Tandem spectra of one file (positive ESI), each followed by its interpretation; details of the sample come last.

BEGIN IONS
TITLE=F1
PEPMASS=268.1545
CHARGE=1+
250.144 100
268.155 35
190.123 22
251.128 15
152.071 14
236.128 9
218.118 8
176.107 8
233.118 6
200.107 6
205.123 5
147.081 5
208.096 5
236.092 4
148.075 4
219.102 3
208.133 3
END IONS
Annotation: Ion formula C14H22NO4+; adduct and structure open. Estimated probability 1.00. Retention time: 6.1 min.
Peaks:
m/z 147.081 C10H11O+
m/z 152.071 C8H10NO2+
m/z 176.107 C11H14NO+ (loss of C3H8O3)
m/z 190.123 C12H16NO+ (loss of C2H6O3)
m/z 200.107 C13H14NO+ (loss of CH8O3)
m/z 205.123 C13H17O2+ (loss of CH5NO2)
m/z 218.118 C13H16NO2+ (loss of CH6O2)
m/z 233.118 C14H17O3+ (loss of H2O + NH3)
m/z 236.128 C13H18NO3+ (loss of CH4O)
m/z 250.144 C14H20NO3+ (loss of H2O)
m/z 251.128 C14H19O4+ (loss of NH3)
m/z 268.155 C14H22NO4+ (precursor)

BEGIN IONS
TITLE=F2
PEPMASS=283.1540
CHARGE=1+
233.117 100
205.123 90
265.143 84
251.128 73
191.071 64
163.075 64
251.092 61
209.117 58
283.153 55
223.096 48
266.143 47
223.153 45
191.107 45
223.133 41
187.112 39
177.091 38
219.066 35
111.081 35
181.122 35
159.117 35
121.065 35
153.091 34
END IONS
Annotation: C15H23O5+; most likely C15H22O5 as [M+H]+. No structure assigned. Estimated probability 0.76. Retention time: 6.1 min.
Peaks:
m/z 111.081 C7H11O+
m/z 121.065 C8H9O+
m/z 153.091 C9H13O2+
m/z 159.117 C12H15+
m/z 163.075 C10H11O2+
m/z 177.091 C11H13O2+
m/z 181.122 C11H17O2+
m/z 187.112 C13H15O+ (loss of C2H8O4)
m/z 191.107 C12H15O2+ (loss of C3H8O3)
m/z 205.123 C13H17O2+ (loss of C2H6O3)
m/z 209.117 C12H17O3+ (loss of C3H6O2)
m/z 223.096 C12H15O4+ (loss of C3H8O)
m/z 223.133 C13H19O3+ (loss of C2H4O2)
m/z 233.117 C14H17O3+ (loss of CH6O2)
m/z 251.128 C14H19O4+ (loss of CH4O)
m/z 265.143 C15H21O4+ (loss of H2O)
m/z 283.153 C15H23O5+ (precursor)

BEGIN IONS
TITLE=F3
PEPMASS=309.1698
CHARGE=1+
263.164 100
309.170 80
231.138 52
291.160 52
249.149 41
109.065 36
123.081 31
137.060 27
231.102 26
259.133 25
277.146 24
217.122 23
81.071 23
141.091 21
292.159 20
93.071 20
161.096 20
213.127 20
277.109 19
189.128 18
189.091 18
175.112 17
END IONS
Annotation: Ion formula C17H25O5+; adduct and structure open. Estimated probability 0.99. Retention time: 6.1 min.
Peaks:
m/z 81.071 C6H9+
m/z 93.071 C7H9+
m/z 109.065 C7H9O+
m/z 123.081 C8H11O+
m/z 137.060 C8H9O2+
m/z 141.091 C8H13O2+
m/z 161.096 C11H13O+
m/z 175.112 C12H15O+
m/z 189.091 C12H13O2+
m/z 189.128 C13H17O+
m/z 213.127 C15H17O+ (loss of C2H8O4)
m/z 231.102 C14H15O3+ (loss of C3H10O2)
m/z 231.138 C15H19O2+ (loss of C2H6O3)
m/z 249.149 C15H21O3+ (loss of C2H4O2)
m/z 259.133 C16H19O3+ (loss of CH6O2)
m/z 263.164 C16H23O3+ (loss of CH2O2)
m/z 291.160 C17H23O4+ (loss of H2O)
m/z 309.170 C17H25O5+ (precursor)

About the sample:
Source given for the study: environmental samples
Instrument: Q Exactive
Study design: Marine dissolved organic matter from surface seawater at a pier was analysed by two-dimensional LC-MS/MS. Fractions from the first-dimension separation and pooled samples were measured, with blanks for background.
Run details: material: seawater dissolved organic matter; method: acidic mobile phase; setting: surface seawater, pier
Project: 2D-DOM I
